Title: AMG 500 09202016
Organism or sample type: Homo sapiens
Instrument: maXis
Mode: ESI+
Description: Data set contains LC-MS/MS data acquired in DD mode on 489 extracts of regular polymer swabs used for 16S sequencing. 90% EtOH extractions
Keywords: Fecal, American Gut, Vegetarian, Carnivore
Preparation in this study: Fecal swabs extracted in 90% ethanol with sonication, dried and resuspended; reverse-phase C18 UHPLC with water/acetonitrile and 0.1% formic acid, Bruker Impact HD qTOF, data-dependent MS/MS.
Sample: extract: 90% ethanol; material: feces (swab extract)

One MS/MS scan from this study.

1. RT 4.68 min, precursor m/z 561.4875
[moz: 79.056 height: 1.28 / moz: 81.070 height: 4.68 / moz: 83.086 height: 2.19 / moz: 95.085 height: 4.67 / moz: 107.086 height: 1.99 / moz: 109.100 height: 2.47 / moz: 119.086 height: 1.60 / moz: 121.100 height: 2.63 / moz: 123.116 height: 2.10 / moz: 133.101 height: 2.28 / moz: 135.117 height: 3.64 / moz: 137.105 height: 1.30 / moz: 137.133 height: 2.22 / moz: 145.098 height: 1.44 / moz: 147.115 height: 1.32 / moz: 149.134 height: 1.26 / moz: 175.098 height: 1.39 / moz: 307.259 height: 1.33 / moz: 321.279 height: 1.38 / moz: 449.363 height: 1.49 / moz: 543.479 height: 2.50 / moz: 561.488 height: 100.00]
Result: Ion formula C36H65O4+; adduct and structure open.
Peak assignments: 81.070 C6H9+; 83.086 C6H11+; 95.085 C7H11+; 107.086 C8H11+; 109.100 C8H13+; 121.100 C9H13+; 123.116 C9H15+; 133.101 C10H13+; 135.117 C10H15+; 137.133 C10H17+; 321.279 C21H37O2+; 449.363 C28H49O4+; 561.488 precursor
